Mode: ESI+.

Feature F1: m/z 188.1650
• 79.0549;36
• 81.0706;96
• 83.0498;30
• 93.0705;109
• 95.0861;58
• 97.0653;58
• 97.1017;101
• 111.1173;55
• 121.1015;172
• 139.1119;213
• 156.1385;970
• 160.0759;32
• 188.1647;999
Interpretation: Composition C10H22NO2+; not identified further. tR 3.9 min.
Fragment ions: 81.0706 C6H9+ loss of C4H13NO2; 93.0705 C7H9+ loss of C3H13NO2; 95.0861 C7H11+ loss of C3H11NO2; 97.0653 C6H9O+ loss of C4H13NO; 97.1017 C7H13+ loss of C3H9NO2; 111.1173 C8H15+ loss of C2H7NO2; 121.1015 C9H13+ loss of CH9NO2; 139.1119 C9H15O+ loss of CH7NO; 156.1385 C9H18NO+ loss of CH4O; 188.1647 C10H22NO2+ (precursor)

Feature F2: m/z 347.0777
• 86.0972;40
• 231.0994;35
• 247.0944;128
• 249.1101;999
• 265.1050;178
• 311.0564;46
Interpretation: Unknown. tR 3.8 min.

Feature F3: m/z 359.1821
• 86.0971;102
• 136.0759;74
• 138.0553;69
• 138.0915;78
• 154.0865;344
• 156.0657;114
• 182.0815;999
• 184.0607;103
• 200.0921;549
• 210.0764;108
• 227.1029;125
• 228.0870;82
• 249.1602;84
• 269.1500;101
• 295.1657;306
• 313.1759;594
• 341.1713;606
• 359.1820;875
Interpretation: C16H27N2O7+; most likely C16H26N2O7 as [M+H]+. No structure assigned. Class: Carboxylic acids and derivatives. tR 4.0 min.
Fragment ions: 86.0971 C5H12N+; 136.0759 C8H10NO+; 138.0553 C7H8NO2+; 138.0915 C8H12NO+; 154.0865 C8H12NO2+; 156.0657 C7H10NO3+; 182.0815 C9H12NO3+ loss of C7H15NO4; 184.0607 C8H10NO4+ loss of C8H17NO3; 200.0921 C9H14NO4+ loss of C7H13NO3; 210.0764 C10H12NO4+ loss of C6H15NO3; 227.1029 C10H15N2O4+ loss of C6H12O3; 228.0870 C10H14NO5+ loss of C6H13NO2; 249.1602 C14H21N2O2+ loss of C2H6O5; 269.1500 C13H21N2O4+ loss of C3H6O3; 295.1657 C15H23N2O4+ loss of CH2O2 + H2O; 313.1759 C15H25N2O5+ loss of CH2O2; 341.1713 C16H25N2O6+ loss of H2O; 359.1820 C16H27N2O7+ (precursor)

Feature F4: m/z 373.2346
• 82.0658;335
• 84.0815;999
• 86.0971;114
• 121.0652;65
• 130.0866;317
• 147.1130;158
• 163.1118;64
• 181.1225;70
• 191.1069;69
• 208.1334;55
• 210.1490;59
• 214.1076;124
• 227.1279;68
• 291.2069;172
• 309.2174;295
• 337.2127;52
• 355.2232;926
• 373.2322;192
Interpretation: C18H33N2O6+; most likely C18H32N2O6 as [M+H]+. No structure assigned. Class: Carboxylic acids and derivatives. tR 4.0 min.
Fragment ions: 82.0658 C5H8N+; 84.0815 C5H10N+; 86.0971 C5H12N+; 121.0652 C8H9O+; 130.0866 C6H12NO2+; 147.1130 C6H15N2O2+; 163.1118 C11H15O+; 181.1225 C11H17O2+ loss of C7H16N2O4; 191.1069 C12H15O2+ loss of C6H18N2O4; 208.1334 C12H18NO2+ loss of C6H15NO4; 210.1490 C12H20NO2+ loss of C6H13NO4; 214.1076 C10H16NO4+ loss of C8H17NO2; 227.1279 C12H19O4+ loss of C6H14N2O2; 291.2069 C17H27N2O2+ loss of CH6O4; 309.2174 C17H29N2O3+ loss of CH2O2 + H2O; 337.2127 C18H29N2O4+ loss of 2 H2O; 355.2232 C18H31N2O5+ loss of H2O; 373.2322 C18H33N2O6+ (precursor)

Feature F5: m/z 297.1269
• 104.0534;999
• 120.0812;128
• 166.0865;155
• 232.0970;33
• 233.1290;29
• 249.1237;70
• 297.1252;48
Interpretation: C14H20N2O3S, [M+H]+: H-Met-Phe-OH or an isomer (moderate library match). CSCCC(N)C(=O)NC(Cc1ccccc1)C(=O)O. (Organic acids and derivatives / Carboxylic acids and derivatives). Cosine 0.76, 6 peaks. tR 4.1 min.
Fragment ions: 104.0534 C4H10NS+ loss of C10H11NO3; 120.0812 C8H10N+ loss of C6H11NO3S; 166.0865 C9H12NO2+ loss of C5H9NOS; 232.0970 C13H14NO3+ loss of CH7NS; 249.1237 C13H17N2O3+ loss of CH4S; 297.1252 C14H21N2O3S+ (precursor)

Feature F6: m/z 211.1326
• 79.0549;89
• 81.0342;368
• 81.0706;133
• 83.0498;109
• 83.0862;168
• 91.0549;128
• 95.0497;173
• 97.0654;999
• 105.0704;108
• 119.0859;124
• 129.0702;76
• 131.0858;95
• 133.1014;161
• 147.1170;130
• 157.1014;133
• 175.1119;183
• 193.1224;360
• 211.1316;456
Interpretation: Composition C12H19O3+; not identified further. tR 4.1 min.
Fragment ions: 79.0549 C6H7+ loss of C6H12O3; 81.0342 C5H5O+ loss of C7H14O2; 81.0706 C6H9+ loss of C6H10O3; 83.0498 C5H7O+ loss of C7H12O2; 83.0862 C6H11+ loss of C6H8O3; 91.0549 C7H7+ loss of C5H12O3; 95.0497 C6H7O+ loss of C6H12O2; 97.0654 C6H9O+ loss of C6H10O2; 105.0704 C8H9+ loss of C4H10O3; 119.0859 C9H11+ loss of C3H8O3; 129.0702 C10H9+ loss of C2H10O3; 131.0858 C10H11+ loss of C2H8O3; 133.1014 C10H13+ loss of C2H6O3; 147.1170 C11H15+ loss of CH2O2 + H2O; 157.1014 C12H13+ loss of 3 H2O; 175.1119 C12H15O+ loss of 2 H2O; 193.1224 C12H17O2+ loss of H2O; 211.1316 C12H19O3+ (precursor)

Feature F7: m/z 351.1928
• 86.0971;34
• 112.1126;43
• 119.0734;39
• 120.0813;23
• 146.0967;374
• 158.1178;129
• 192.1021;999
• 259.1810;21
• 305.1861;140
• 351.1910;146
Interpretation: C18H27N2O5+; most likely C18H26N2O5 as [M+H]+. No structure assigned. Class: Carboxylic acids and derivatives. tR 3.7 min.
Structure candidates for C18H26N2O5 [M+H]+, most likely first: CC(C)CC(NC(=O)C(C)NC(Cc1ccccc1)C(=O)O)C(=O)O (in silico) 0.07; CCC(C)C(NC(=O)C(C)NC(Cc1ccccc1)C(=O)O)C(=O)O (in silico) 0.06; not listed 0.87
Fragment ions: 112.1126 C7H14N+; 146.0967 C10H12N+; 158.1178 C8H16NO2+ loss of C10H11NO3; 192.1021 C11H14NO2+ loss of C7H13NO3; 305.1861 C17H25N2O3+ loss of CH2O2; 351.1910 C18H27N2O5+ (precursor)

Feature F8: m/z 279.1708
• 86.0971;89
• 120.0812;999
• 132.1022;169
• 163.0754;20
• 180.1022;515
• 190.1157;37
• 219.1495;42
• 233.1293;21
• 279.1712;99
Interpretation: C15H23N2O3+; most likely C15H22N2O3 as [M+H]+. No structure assigned. Class: Carboxylic acids and derivatives. tR 4.0 min.
Structure candidates for C15H22N2O3 [M+H]+, most likely first: COC(=O)C(Cc1ccccc1)NC(=O)C(N)C(C)C 0.19; not listed 0.81
Fragment ions: 86.0971 C5H12N+ loss of C10H11NO3; 120.0812 C8H10N+ loss of C7H13NO3; 132.1022 C6H14NO2+ loss of C9H9NO; 180.1022 C10H14NO2+ loss of C5H9NO; 219.1495 C13H19N2O+ loss of C2H4O2; 279.1712 C15H23N2O3+ (precursor)

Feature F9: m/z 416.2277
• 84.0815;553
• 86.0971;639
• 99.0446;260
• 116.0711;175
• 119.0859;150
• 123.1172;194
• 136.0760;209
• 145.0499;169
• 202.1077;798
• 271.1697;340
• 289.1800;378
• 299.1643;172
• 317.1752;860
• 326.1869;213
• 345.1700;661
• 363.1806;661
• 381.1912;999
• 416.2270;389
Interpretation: Composition C20H34NO8+; not identified further. tR 3.6 min.
Fragment ions: 99.0446 C5H7O2+; 119.0859 C9H11+; 123.1172 C9H15+; 145.0499 C6H9O4+; 202.1077 C9H16NO4+; 271.1697 C18H23O2+ loss of C2H11NO6; 289.1800 C18H25O3+ loss of C2H9NO5; 299.1643 C19H23O3+ loss of CH11NO5; 317.1752 C19H25O4+ loss of CH9NO4; 345.1700 C20H25O5+ loss of H9NO3; 363.1806 C20H27O6+ loss of 2 H2O + NH3; 381.1912 C20H29O7+ loss of H2O + NH3; 416.2270 C20H34NO8+ (precursor)

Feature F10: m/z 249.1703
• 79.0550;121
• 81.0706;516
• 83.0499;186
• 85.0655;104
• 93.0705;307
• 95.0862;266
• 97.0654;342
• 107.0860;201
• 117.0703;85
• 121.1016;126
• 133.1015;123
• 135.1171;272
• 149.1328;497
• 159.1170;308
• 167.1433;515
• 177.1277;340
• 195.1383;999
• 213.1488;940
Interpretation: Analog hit: FA 13:1;O3 | [M+H]+ | delta -12.0000 | -C. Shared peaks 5, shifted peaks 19. So [M+H]+ of C12H24O5. Treat the relationship as a lead only. tR 3.8 min.
Fragment ions: 79.0550 C6H7+ loss of C6H18O5; 81.0706 C6H9+ loss of C6H16O5; 83.0499 C5H7O+ loss of C7H18O4; 93.0705 C7H9+ loss of C5H16O5; 95.0862 C7H11+ loss of C5H14O5; 107.0860 C8H11+ loss of C4H14O5; 117.0703 C9H9+ loss of C3H16O5; 135.1171 C10H15+ loss of C2H10O5; 149.1328 C11H17+ loss of CH8O5; 159.1170 C12H15+ loss of H10O5; 167.1433 C11H19O+ loss of CH6O4; 177.1277 C12H17O+ loss of H8O4; 195.1383 C12H19O2+ loss of 3 H2O; 213.1488 C12H21O3+ loss of 2 H2O

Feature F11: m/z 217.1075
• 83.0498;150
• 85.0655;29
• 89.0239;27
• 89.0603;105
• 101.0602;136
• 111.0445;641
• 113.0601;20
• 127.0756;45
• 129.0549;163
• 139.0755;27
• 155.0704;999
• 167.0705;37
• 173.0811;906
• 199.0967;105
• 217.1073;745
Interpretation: Composition C10H17O5+; not identified further. tR 3.8 min.
Fragment ions: 83.0498 C5H7O+ loss of C5H10O4; 89.0603 C4H9O2+ loss of C6H8O3; 101.0602 C5H9O2+ loss of C5H8O3; 111.0445 C6H7O2+ loss of C4H10O3; 127.0756 C7H11O2+ loss of C3H6O3; 129.0549 C6H9O3+ loss of C4H8O2; 155.0704 C8H11O3+ loss of C2H6O2; 173.0811 C8H13O4+ loss of C2H4O; 199.0967 C10H15O4+ loss of H2O; 217.1073 C10H17O5+ (precursor)

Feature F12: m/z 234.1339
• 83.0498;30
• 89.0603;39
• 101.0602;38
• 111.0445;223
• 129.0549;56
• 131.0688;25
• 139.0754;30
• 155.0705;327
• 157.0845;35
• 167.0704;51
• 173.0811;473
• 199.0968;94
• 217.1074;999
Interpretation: Composition C10H20NO5+; not identified further. tR 3.8 min.
Fragment ions: 111.0445 C6H7O2+ loss of C4H13NO3; 129.0549 C6H9O3+ loss of C4H11NO2; 155.0705 C8H11O3+ loss of C2H9NO2; 167.0704 C9H11O3+ loss of CH9NO2; 173.0811 C8H13O4+ loss of C2H7NO; 199.0968 C10H15O4+ loss of H2O + NH3; 217.1074 C10H17O5+ loss of NH3

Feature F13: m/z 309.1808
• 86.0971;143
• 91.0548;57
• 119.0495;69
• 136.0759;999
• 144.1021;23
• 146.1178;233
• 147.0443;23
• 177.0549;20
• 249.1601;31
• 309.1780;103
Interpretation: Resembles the [M+H]+ spectrum of H-Tyr-Leu-OH (CC(C)CC(NC(=O)C(N)Cc1ccc(O)cc1)C(=O)O, m/z 295.1652); the precursor differs by +CH2. (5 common, 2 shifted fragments) That gives C16H24N2O4 ([M+H]+). Likely change: one more CH2 (methylated form or homolog). The scaffold is a hypothesis. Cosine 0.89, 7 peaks. tR 3.9 min.
Fragment ions: 86.0971 C5H12N+; 91.0548 C7H7+; 119.0495 C8H7O+ loss of C8H18N2O3; 136.0759 C8H10NO+ loss of C8H15NO3; 144.1021 C7H14NO2+ loss of C9H11NO2; 146.1178 C7H16NO2+ loss of C9H9NO2; 147.0443 C9H7O2+ loss of C7H18N2O2; 249.1601 C14H21N2O2+ loss of C2H4O2

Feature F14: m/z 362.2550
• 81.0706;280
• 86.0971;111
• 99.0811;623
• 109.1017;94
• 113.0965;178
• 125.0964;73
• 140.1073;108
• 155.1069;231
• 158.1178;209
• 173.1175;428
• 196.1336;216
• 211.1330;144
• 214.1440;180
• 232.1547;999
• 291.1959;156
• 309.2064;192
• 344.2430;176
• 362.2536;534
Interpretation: Level 4: C18H35NO6 | [M+H]+. tR 4.0 min.
Fragment ions: 81.0706 C6H9+; 86.0971 C5H12N+; 99.0811 C6H11O+; 109.1017 C8H13+; 113.0965 C7H13O+; 125.0964 C8H13O+; 140.1073 C8H14NO+; 155.1069 C9H15O2+; 158.1178 C8H16NO2+; 173.1175 C9H17O3+ loss of C9H19NO3; 196.1336 C11H18NO2+ loss of C7H18O4; 214.1440 C11H20NO3+ loss of C7H16O3; 232.1547 C11H22NO4+ loss of C7H14O2; 291.1959 C18H27O3+ loss of H9NO3; 309.2064 C18H29O4+ loss of 2 H2O + NH3; 344.2430 C18H34NO5+ loss of H2O; 362.2536 C18H36NO6+ (precursor)

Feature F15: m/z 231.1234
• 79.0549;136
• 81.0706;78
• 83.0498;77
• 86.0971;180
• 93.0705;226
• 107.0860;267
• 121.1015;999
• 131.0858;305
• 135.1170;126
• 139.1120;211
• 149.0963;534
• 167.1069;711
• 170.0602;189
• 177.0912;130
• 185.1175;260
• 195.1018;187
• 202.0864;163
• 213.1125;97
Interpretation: Best formula C11H18O5 as [M+H]+; not identified further. tR 3.7 min.
Fragment ions: 79.0549 C6H7+ loss of C5H12O5; 81.0706 C6H9+ loss of C5H10O5; 83.0498 C5H7O+ loss of C6H12O4; 93.0705 C7H9+ loss of C4H10O5; 107.0860 C8H11+ loss of C3H8O5; 121.1015 C9H13+ loss of C2H6O5; 131.0858 C10H11+ loss of CH8O5; 135.1170 C10H15+ loss of CH4O5; 139.1120 C9H15O+ loss of C2H4O4; 149.0963 C10H13O+ loss of CH6O4; 167.1069 C10H15O2+ loss of CH2O2 + H2O; 177.0912 C11H13O2+ loss of 3 H2O; 185.1175 C10H17O3+ loss of CH2O2; 195.1018 C11H15O3+ loss of 2 H2O; 213.1125 C11H17O4+ loss of H2O

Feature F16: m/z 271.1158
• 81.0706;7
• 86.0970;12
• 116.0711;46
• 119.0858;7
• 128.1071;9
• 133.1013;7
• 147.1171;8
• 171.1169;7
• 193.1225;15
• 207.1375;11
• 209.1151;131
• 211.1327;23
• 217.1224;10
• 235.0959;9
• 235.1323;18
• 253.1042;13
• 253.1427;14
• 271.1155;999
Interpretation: C11H20NaO6+; most likely C11H20O6 as [M+Na]+. No structure assigned. This ion alone may not settle the call. tR 3.9 min.
Fragment ions: 81.0706 C6H9+ loss of C5H11NaO6; 119.0858 C9H11+ loss of C2H9NaO6; 133.1013 C10H13+ loss of CH7NaO6; 209.1151 C10H18NaO3+ loss of CH2O3; 253.1042 C11H18NaO5+ loss of H2O; 271.1155 C11H20NaO6+ (precursor)

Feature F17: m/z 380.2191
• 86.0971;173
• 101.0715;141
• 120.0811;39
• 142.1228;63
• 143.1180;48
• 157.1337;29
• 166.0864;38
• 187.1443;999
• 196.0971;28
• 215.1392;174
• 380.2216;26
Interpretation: C19H30N3O5+; most likely C19H29N3O5 as [M+H]+. No structure assigned. tR 3.9 min.
Structure candidates for C19H29N3O5 [M+H]+, most likely first: Thr-Ile-Phe, CCC(C)C(NC(=O)C(N)C(C)O)C(=O)NC(Cc1ccccc1)C(=O)O 0.44; Thr-Leu-Phe, CC(C)CC(NC(=O)C(N)C(C)O)C(=O)NC(Cc1ccccc1)C(=O)O 0.07; not listed 0.49
Fragment ions: 86.0971 C5H12N+; 101.0715 C4H9N2O+; 142.1228 C8H16NO+; 143.1180 C7H15N2O+; 187.1443 C9H19N2O2+ loss of C10H11NO3; 215.1392 C10H19N2O3+ loss of C9H11NO2; 380.2216 C19H30N3O5+ (precursor)

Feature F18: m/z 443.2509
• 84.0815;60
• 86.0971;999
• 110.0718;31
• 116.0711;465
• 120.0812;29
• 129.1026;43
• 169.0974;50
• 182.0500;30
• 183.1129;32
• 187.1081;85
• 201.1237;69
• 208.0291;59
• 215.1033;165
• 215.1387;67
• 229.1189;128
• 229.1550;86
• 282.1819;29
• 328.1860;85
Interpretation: C20H35N4O7+; most likely C20H34N4O7 as [M+H]+. No structure assigned. tR 3.7 min.
Fragment ions: 84.0815 C5H10N+; 86.0971 C5H12N+; 116.0711 C5H10NO2+; 129.1026 C6H13N2O+; 169.0974 C8H13N2O2+; 187.1081 C8H15N2O3+; 201.1237 C9H17N2O3+; 215.1033 C9H15N2O4+; 215.1387 C10H19N2O3+; 229.1189 C10H17N2O4+; 229.1550 C11H21N2O3+; 328.1860 C15H26N3O5+ loss of C5H9NO2

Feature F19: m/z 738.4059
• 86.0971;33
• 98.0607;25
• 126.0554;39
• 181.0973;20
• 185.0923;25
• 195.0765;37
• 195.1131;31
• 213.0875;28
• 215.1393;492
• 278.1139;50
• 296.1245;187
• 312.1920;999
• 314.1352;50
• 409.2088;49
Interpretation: No annotation. tR 4.1 min.

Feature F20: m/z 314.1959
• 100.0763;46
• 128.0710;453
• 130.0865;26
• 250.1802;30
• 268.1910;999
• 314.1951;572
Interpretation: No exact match. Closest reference: a known compound, CCC=CCCCNC(CCCC(=O)O)C(=O)O ([M+H]+ 258.1700), shifted by +56.0262 (+C3H4O). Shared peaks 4, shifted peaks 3. Likely C16H27NO5, observed as [M+H]+. Treat the relationship as a lead only. tR 3.7 min.
Fragment ions: 128.0710 C6H10NO2+ loss of C10H18O3; 130.0865 C6H12NO2+ loss of C10H16O3; 250.1802 C15H24NO2+ loss of CH2O2 + H2O; 268.1910 C15H26NO3+ loss of CH2O2; 314.1951 C16H28NO5+ (precursor)

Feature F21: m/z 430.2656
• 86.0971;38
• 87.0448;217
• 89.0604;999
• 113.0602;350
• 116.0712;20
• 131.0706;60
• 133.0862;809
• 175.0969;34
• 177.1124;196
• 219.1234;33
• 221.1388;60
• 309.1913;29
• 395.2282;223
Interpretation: C18H40NO10+; most likely C18H36O10 as [M+NH4]+. No structure assigned. tR 3.9 min.
Structure candidates for C18H36O10 [M+NH4]+, most likely first: O=C(O)CCCOCCOCCOCCOCCOCCOCCOCCO (in silico) 0.08; COC(=O)CCOCCOCCOCCOCCOCCOCCOCCO 0.08; O=CCOCCOCCOCCOCCOCCOCCOCCOCCO (in silico) 0.04; not listed 0.80
Fragment ions: 87.0448 C4H7O2+; 89.0604 C4H9O2+; 113.0602 C6H9O2+; 131.0706 C6H11O3+; 133.0862 C6H13O3+; 177.1124 C8H17O4+; 221.1388 C10H21O5+; 395.2282 C18H35O9+ loss of H2O + NH3

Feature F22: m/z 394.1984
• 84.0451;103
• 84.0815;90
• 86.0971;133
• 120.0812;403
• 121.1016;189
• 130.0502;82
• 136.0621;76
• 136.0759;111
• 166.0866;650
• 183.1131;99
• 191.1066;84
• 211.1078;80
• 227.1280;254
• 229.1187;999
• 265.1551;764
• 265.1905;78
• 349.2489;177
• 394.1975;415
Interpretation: C19H28N3O6+; most likely C19H27N3O6 as [M+H]+. No structure assigned. tR 3.7 min.
Structure candidates for C19H27N3O6 [M+H]+, most likely first: CC(C)C(NC(=O)CCC(N)C(=O)O)C(=O)NC(Cc1ccccc1)C(=O)O (in silico) 0.12; not listed 0.88
Fragment ions: 84.0451 C4H6NO+; 84.0815 C5H10N+; 86.0971 C5H12N+; 120.0812 C8H10N+; 121.1016 C9H13+; 130.0502 C5H8NO3+; 136.0759 C8H10NO+; 166.0866 C9H12NO2+; 183.1131 C9H15N2O2+; 191.1066 C12H15O2+; 211.1078 C10H15N2O3+ loss of C9H13NO3; 227.1280 C12H19O4+ loss of C7H9N3O2; 229.1187 C10H17N2O4+ loss of C9H11NO2; 265.1551 C14H21N2O3+ loss of C5H7NO3; 265.1905 C15H25N2O2+ loss of C4H3NO4; 394.1975 C19H28N3O6+ (precursor)

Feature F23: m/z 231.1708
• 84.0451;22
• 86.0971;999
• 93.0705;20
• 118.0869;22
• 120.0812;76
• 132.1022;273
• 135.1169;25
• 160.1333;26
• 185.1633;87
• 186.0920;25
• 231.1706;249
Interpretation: Composition C11H23N2O3+; not identified further. May be an in-source fragment. tR 3.6 min.
Fragment ions: 86.0971 C5H12N+ loss of C6H11NO3; 120.0812 C8H10N+ loss of C3H13NO3; 132.1022 C6H14NO2+ loss of C5H9NO; 231.1706 C11H23N2O3+ (precursor)

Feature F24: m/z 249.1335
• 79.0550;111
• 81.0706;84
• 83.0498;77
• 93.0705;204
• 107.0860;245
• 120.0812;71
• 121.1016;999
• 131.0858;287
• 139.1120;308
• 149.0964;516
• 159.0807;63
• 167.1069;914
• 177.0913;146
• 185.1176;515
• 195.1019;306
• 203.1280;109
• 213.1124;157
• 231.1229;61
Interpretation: C11H21O6+; most likely C11H20O6 as [M+H]+. No structure assigned. tR 3.7 min.
Structure candidates for C11H20O6 [M+H]+, most likely first: 2,3-dihydroxyundecanedioic acid, O=C(O)CCCCCCCC(O)C(O)C(=O)O 0.42; not listed 0.58
Fragment ions: 79.0550 C6H7+ loss of C5H14O6; 81.0706 C6H9+ loss of C5H12O6; 83.0498 C5H7O+ loss of C6H14O5; 93.0705 C7H9+ loss of C4H12O6; 107.0860 C8H11+ loss of C3H10O6; 121.1016 C9H13+ loss of C2H8O6; 131.0858 C10H11+ loss of CH10O6; 139.1120 C9H15O+ loss of C2H6O5; 149.0964 C10H13O+ loss of CH8O5; 159.0807 C11H11O+ loss of H10O5; 167.1069 C10H15O2+ loss of CH6O4; 177.0913 C11H13O2+ loss of H8O4; 185.1176 C10H17O3+ loss of CH2O2 + H2O; 195.1019 C11H15O3+ loss of 3 H2O; 203.1280 C10H19O4+ loss of CH2O2; 213.1124 C11H17O4+ loss of 2 H2O; 231.1229 C11H19O5+ loss of H2O

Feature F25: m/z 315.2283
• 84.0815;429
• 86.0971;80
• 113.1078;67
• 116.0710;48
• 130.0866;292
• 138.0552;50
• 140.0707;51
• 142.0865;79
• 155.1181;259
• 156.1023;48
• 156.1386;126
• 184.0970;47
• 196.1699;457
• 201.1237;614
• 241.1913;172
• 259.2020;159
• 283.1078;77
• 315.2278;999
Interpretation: C16H31N2O4+; most likely C16H30N2O4 as [M+H]+. No structure assigned. tR 3.8 min.
Structure candidates for C16H30N2O4 [M+H]+, most likely first: CCCCCC(=O)CCNCCCCC(NC(C)=O)C(=O)O (in silico) 0.15; not listed 0.85
Fragment ions: 84.0815 C5H10N+; 86.0971 C5H12N+; 113.1078 C6H13N2+; 116.0710 C5H10NO2+ loss of C11H21NO2; 130.0866 C6H12NO2+ loss of C10H19NO2; 138.0552 C7H8NO2+ loss of C9H23NO2; 140.0707 C7H10NO2+ loss of C9H21NO2; 142.0865 C7H12NO2+ loss of C9H19NO2; 155.1181 C8H15N2O+ loss of C8H16O3; 156.1023 C8H14NO2+ loss of C8H17NO2; 156.1386 C9H18NO+ loss of C7H13NO3; 184.0970 C9H14NO3+ loss of C7H17NO; 196.1699 C12H22NO+ loss of C4H9NO3; 201.1237 C9H17N2O3+ loss of C7H14O; 241.1913 C13H25N2O2+ loss of C3H6O2; 259.2020 C13H27N2O3+ loss of C3H4O; 315.2278 C16H31N2O4+ (precursor)

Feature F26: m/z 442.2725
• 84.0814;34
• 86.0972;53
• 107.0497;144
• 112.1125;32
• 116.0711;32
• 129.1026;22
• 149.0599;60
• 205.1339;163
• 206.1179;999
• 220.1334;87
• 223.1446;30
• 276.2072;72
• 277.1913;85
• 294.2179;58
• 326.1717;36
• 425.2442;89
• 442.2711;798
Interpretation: C25H36N3O4+; most likely C25H35N3O4 as [M+H]+. No structure assigned. Class: Phenols. tR 3.8 min.
Structure candidates for C25H35N3O4 [M+H]+, most likely first: NCCCCN(CCCNC(=O)CCc1ccc(O)cc1)C(=O)CCc1ccc(O)cc1 (in silico) 0.16; O=C(CCc1ccc(O)cc1)NCCCCNCCCNC(=O)CCc1ccc(O)cc1 (in silico) 0.06; not listed 0.78
Fragment ions: 86.0972 C5H12N+; 107.0497 C7H7O+; 149.0599 C9H9O2+; 205.1339 C12H17N2O+; 206.1179 C12H16NO2+; 220.1334 C13H18NO2+; 276.2072 C16H26N3O+ loss of C9H10O3; 277.1913 C16H25N2O2+ loss of C9H11NO2; 294.2179 C16H28N3O2+ loss of C9H8O2; 425.2442 C25H33N2O4+ loss of NH3; 442.2711 C25H36N3O4+ (precursor)

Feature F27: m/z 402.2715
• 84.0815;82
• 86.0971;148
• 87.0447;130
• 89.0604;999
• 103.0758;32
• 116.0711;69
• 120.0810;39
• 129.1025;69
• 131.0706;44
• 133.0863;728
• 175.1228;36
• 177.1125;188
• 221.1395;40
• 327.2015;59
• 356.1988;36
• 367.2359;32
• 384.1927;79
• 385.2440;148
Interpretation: C17H40NO9+; most likely C17H36O9 as [M+NH4]+. No structure assigned. Class: Organooxygen compounds. tR 3.7 min.
Structure candidates for C17H36O9 [M+NH4]+, most likely first: COCCOCCOCCOCCOCCOCCOCCOCCO 0.23; OCCOCCOCCOCCCOCCOCCOCCOCCO (in silico) 0.06; OCCOCCOCCCOCCOCCOCCOCCOCCO (in silico) 0.03; not listed 0.68
Fragment ions: 87.0447 C4H7O2+; 89.0604 C4H9O2+; 131.0706 C6H11O3+; 133.0863 C6H13O3+; 177.1125 C8H17O4+; 327.2015 C14H31O8+ loss of C3H9NO; 385.2440 C17H37O9+ loss of NH3

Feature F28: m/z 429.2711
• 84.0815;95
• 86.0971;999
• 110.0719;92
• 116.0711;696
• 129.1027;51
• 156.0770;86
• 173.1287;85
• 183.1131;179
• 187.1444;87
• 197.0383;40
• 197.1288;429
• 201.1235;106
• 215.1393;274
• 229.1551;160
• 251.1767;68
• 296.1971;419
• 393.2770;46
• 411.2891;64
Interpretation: Composition C20H37N4O6+; not identified further. tR 3.7 min.
Fragment ions: 84.0815 C5H10N+; 86.0971 C5H12N+; 110.0719 C5H8N3+; 116.0711 C5H10NO2+; 129.1027 C6H13N2O+; 156.0770 C6H10N3O2+; 173.1287 C8H17N2O2+; 183.1131 C9H15N2O2+; 187.1444 C9H19N2O2+; 197.1288 C10H17N2O2+; 201.1235 C9H17N2O3+; 215.1393 C10H19N2O3+; 229.1551 C11H21N2O3+; 251.1767 C14H23N2O2+ loss of C6H14N2O4; 296.1971 C15H26N3O3+ loss of C5H11NO3

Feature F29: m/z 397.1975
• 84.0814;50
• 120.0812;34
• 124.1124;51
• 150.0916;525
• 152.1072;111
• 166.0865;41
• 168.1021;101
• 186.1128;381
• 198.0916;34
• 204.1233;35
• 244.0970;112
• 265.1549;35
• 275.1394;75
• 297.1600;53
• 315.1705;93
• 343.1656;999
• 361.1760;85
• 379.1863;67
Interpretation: C19H29N2O7+; most likely C19H28N2O7 as [M+H]+. No structure assigned. Class: Carboxylic acids and derivatives. tR 4.0 min.
Fragment ions: 84.0814 C5H10N+; 124.1124 C8H14N+; 150.0916 C9H12NO+; 152.1072 C9H14NO+; 166.0865 C9H12NO2+; 168.1021 C9H14NO2+; 186.1128 C9H16NO3+; 275.1394 C15H19N2O3+ loss of C4H10O4; 297.1600 C18H21N2O2+ loss of CH8O5; 315.1705 C18H23N2O3+ loss of CH6O4; 343.1656 C19H23N2O4+ loss of 3 H2O; 361.1760 C19H25N2O5+ loss of 2 H2O; 379.1863 C19H27N2O6+ loss of H2O

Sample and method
Source: Mus musculus
Mass spectrometer: Q Exactive
Study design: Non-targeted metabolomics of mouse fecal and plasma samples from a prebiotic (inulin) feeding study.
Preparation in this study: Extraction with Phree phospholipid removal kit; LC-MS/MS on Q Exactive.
Extract: Phree phospholipid removal kit
Material: feces
Treatment: inulin prebiotic
Study: Plasma and Fecal Samples
Keywords: metabolomics, plasma
